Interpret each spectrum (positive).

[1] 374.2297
84.0361 / 62; 86.0666 / 51; 86.0897 / 888; 87.0915 / 81; 120.0760 / 75 <C3H10N3O2+>; 129.1004 / 81; 148.0562 / 376; 171.1098 / 57; 181.0934 / 74; 199.1789 / 1000 <C11H23N2O+>; 200.1837 / 52; 227.1415 / 56 <C16H19O+>; 227.1744 / 903 <C12H23N2O2+>; 229.1551 / 55 <C11H21N2O3+>; 261.1447 / 813 <C11H21N2O5+>; 312.1912 / 65 <C15H26N3O4+ (C2H6O2 lost)>; 358.1770 / 61; 374.2331 / 74
Call: C17H32N3O6+; most likely C17H31N3O6 as [M+H]+. No structure assigned. Elutes at 81 s.
Possible structures for C17H31N3O6 [M+H]+ (probability): Leu-Leu-Glu, CC(C)CC(N)C(=O)NC(CC(C)C)C(=O)NC(CCC(=O)O)C(=O)O (0.11) | Ile-Leu-Glu, CCC(C)C(N)C(=O)NC(CC(C)C)C(=O)NC(CCC(=O)O)C(=O)O (0.08) | Leu-Ile-Glu, CCC(C)C(NC(=O)C(N)CC(C)C)C(=O)NC(CCC(=O)O)C(=O)O (0.04) | Ile-Ile-Glu, CCC(C)C(N)C(=O)NC(C(=O)NC(CCC(=O)O)C(=O)O)C(C)CC (0.04) | none of these (0.73)

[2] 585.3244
86.0897 / 152; 131.1132 / 77; 183.1102 / 42; 199.1055 / 120 <C7H13N5O2+•>; 227.1008 / 114; 229.1175 / 88; 242.1490 / 127 <C11H20N3O3+>; 344.1818 / 1000 <C15H26N3O6+>; 345.1847 / 178; 585.3256 / 73 <precursor>
Call: C26H45N6O9+; most likely C26H44N6O9 as [M+H]+. No structure assigned. Elutes at 142 s.

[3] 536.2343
116.0660 / 239; 129.0586 / 114; 136.0709 / 1000 <C3H10N3O3+>; 147.0405 / 159 <C4H7N2O4+>; 181.0930 / 300 <C4H13N4O4+>; 196.1070 / 77 <C9H14N3O2+>; 227.1012 / 580 <C10H15N2O4+>; 245.1124 / 305 <C10H17N2O5+>; 246.1209 / 84; 286.1754 / 221 <C13H24N3O4+>; 292.1298 / 611; 293.1335 / 164; 297.1498 / 86; 421.1683 / 401 <C19H25N4O7+>; 422.1811 / 113; 502.2145 / 116; 503.2217 / 99; 519.1968 / 84
Call: C24H34N5O9+; most likely C24H33N5O9 as [M+H]+. No structure assigned. Class: Carboxylic acids and derivatives. Elutes at 74 s.
Possible structures for C24H33N5O9 [M+H]+ (probability): NC(=O)CCC(NC(=O)C(N)Cc1ccc(O)cc1)C(=O)NC(CCC(=O)O)C(=O)N1CCCC1C(=O)O (in silico) (0.19) | none of these (0.81)

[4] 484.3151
86.0895 / 127; 116.0660 / 51; 127.0829 / 221; 136.0719 / 66 <C3H10N3O3+>; 155.0785 / 259 <C5H9N5O+•>; 185.1630 / 112; 213.1606 / 89 <C11H21N2O2+>; 215.1384 / 678 <C10H19N2O3+>; 216.1430 / 83; 270.1826 / 44; 272.1610 / 1000; 273.1628 / 125; 385.2478 / 83; 466.3062 / 57; 484.3150 / 372 <precursor>
Call: C23H42N5O6+; most likely C23H41N5O6 as [M+H]+. No structure assigned. Class: Polypeptides. Elutes at 148 s.
Possible structures for C23H41N5O6 [M+H]+ (probability): CC(C)CC(NC(=O)C(N)C(C)C)C(=O)NCC(=O)N1CCCC1C(=O)NC(C(=O)O)C(C)C (0.21) | CCC(C)C(NC(=O)C(N)C(C)C)C(=O)NCC(=O)N1CCCC1C(=O)NC(C(=O)O)C(C)C (in silico) (0.06) | CCC(C)C(N)C(=O)NC(C(=O)NCC(=O)N1CCCC1C(=O)NC(C(=O)O)C(C)C)C(C)C (in silico) (0.03) | none of these (0.70)

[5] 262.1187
86.0885 / 237; 107.0435 / 357; 130.0608 / 483 <C4H8N3O2+>; 132.0768 / 203 <C4H10N3O2+>; 136.0723 / 551 <C3H10N3O3+>; 142.0620 / 132; 146.0558 / 463 <C4H8N3O3+>; 154.0698 / 139; 155.0786 / 140; 156.0695 / 165; 157.1304 / 132; 159.0873 / 159; 170.0551 / 163 <C6H8N3O3+ (C7H8 lost)>; 188.0693 / 1000 <C11H10NO2+ (C2H6N2O lost)>; 197.1255 / 185; 205.0964 / 526 <C11H13N2O2+ (C2H3NO lost)>; 216.1121 / 382 <C12H14N3O+ (CH2O2 lost)>; 233.1269 / 185
Call: The ion is C13H16N3O3+. Class: Carboxylic acids and derivatives. May be an in-source fragment. Elutes at 83 s.

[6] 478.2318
120.0759 / 181 <C3H10N3O2+>; 172.0756 / 55 <C11H10NO+>; 173.1288 / 50 <C8H17N2O2+>; 175.0808 / 40 <C5H11N4O3+>; 199.1042 / 43 <C4H15N4O5+>; 217.1172 / 1000 <C9H17N2O4+>; 218.1185 / 59; 249.1105 / 47 <C14H17O4+>; 262.1217 / 152 <C18H16NO+>; 297.1144 / 47; 476.2601 / 69; 478.2328 / 40 <precursor>
Call: C22H32N5O7+; most likely C22H31N5O7 as [M+H]+. No structure assigned. Class: Polypeptides. Elutes at 88 s.
Possible structures for C22H31N5O7 [M+H]+ (probability): CC(O)C(NC(=O)C1CCCN1C(=O)C(CC(N)=O)NC(=O)C(N)Cc1ccccc1)C(=O)O (in silico) (0.20) | none of these (0.80)

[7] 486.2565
86.0895 / 183; 131.1133 / 85; 242.1490 / 167 <C11H20N3O3+>; 245.1122 / 1000 <C10H17N2O5+>; 246.1160 / 79
Call: The ion is C21H36N5O8+. Elutes at 41 s.

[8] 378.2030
116.0654 / 733; 117.0683 / 69; 119.0431 / 78; 136.0711 / 907 <C3H10N3O3+>; 137.0748 / 73; 235.1425 / 1000 <C13H19N2O2+>; 236.1470 / 49; 263.1354 / 253; 264.1387 / 53; 279.1344 / 188 <C14H19N2O4+ (C5H9NO lost)>
Call: C19H28N3O5+; most likely C19H27N3O5 as [M+H]+. No structure assigned. Class: Carboxylic acids and derivatives. Elutes at 86 s.
Possible structures for C19H27N3O5 [M+H]+ (probability): Tyr-Val-Pro, CC(C)C(NC(=O)C(N)Cc1ccc(O)cc1)C(=O)N1CCCC1C(=O)O (0.15) | Val-Tyr-Pro, CC(C)C(N)C(=O)NC(Cc1ccc(O)cc1)C(=O)N1CCCC1C(=O)O (0.07) | none of these (0.78)

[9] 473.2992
86.0898 / 762; 102.0496 / 111; 118.0820 / 65; 215.1379 / 339 <C10H19N2O3+>; 216.1419 / 50; 231.1700 / 694 <C11H23N2O3+>; 232.1729 / 63; 243.1339 / 1000 <C11H19N2O4+>; 244.1363 / 132; 342.2034 / 58; 356.2208 / 188; 357.2229 / 42; 360.2160 / 48 <C21H30NO4+>; 473.2995 / 66 <precursor>
Call: C22H41N4O7+; most likely C22H40N4O7 as [M+H]+. No structure assigned. Elutes at 154 s.

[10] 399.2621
86.0896 / 163; 116.0654 / 65; 141.0624 / 66; 143.1153 / 84; 171.1116 / 76 <C8H15N2O2+>; 183.1485 / 212 <C10H19N2O+>; 215.1391 / 54 <C10H19N2O3+>; 229.1544 / 1000 <C11H21N2O3+>; 230.1580 / 82; 238.1207 / 65 <C16H16NO+>; 266.1146 / 430 <C14H18O5+•>; 267.1175 / 58; 351.2041 / 351 <C17H27N4O4+ (C2H8O lost)>; 352.2089 / 82
Call: C19H35N4O5+; most likely C19H34N4O5 as [M+H]+. No structure assigned. Elutes at 145 s.
Possible structures for C19H34N4O5 [M+H]+ (probability): CCC(C)C(NC(=O)C1CCCN1C(=O)C(NC(=O)C(C)N)C(C)C)C(=O)O (0.10) | none of these (0.90)

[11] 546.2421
148.0580 / 67; 157.0940 / 70; 185.0909 / 56 <C8H13N2O3+>; 187.1052 / 114; 235.0910 / 94 <C8H15N2O6+>; 314.1367 / 60; 332.1458 / 1000; 333.1479 / 135
Call: C22H36N5O11+; most likely C22H35N5O11 as [M+H]+. No structure assigned. Class: Polypeptides. Elutes at 40 s.
Possible structures for C22H35N5O11 [M+H]+ (probability): CC(C)C(NC(=O)C(N)CC(=O)O)C(=O)N1CCCC1C(=O)NC(CO)C(=O)NC(CCC(=O)O)C(=O)O (in silico) (0.22) | none of these (0.78)

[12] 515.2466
127.0802 / 64; 141.0974 / 65; 186.1208 / 167; 214.1162 / 56; 302.1343 / 1000 <C12H20N3O6+>; 303.1374 / 118
Call: C21H35N6O9+; most likely C21H34N6O9 as [M+H]+. No structure assigned. Class: Carboxylic acids and derivatives. Elutes at 42 s.
Possible structures for C21H34N6O9 [M+H]+ (probability): CC(C)C(NC(=O)C(N)CC(N)=O)C(=O)N1CCCC1C(=O)NCC(=O)NC(CCC(=O)O)C(=O)O (in silico) (0.21) | none of these (0.79)

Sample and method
Source given for the study: Homo sapiens
Mass spectrometer: maXis
Study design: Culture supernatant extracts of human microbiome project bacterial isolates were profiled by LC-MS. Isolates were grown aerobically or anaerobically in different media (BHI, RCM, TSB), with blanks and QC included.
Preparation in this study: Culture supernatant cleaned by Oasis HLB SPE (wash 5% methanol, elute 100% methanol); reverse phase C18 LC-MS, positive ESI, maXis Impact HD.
Strain: Neisseria mucosa C102
Method: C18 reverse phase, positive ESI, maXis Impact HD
Extract: SPE, 100% methanol elution
Material: culture supernatant
Setting: aerobic
Medium: tryptic soy broth
Project: HMP cultures full set
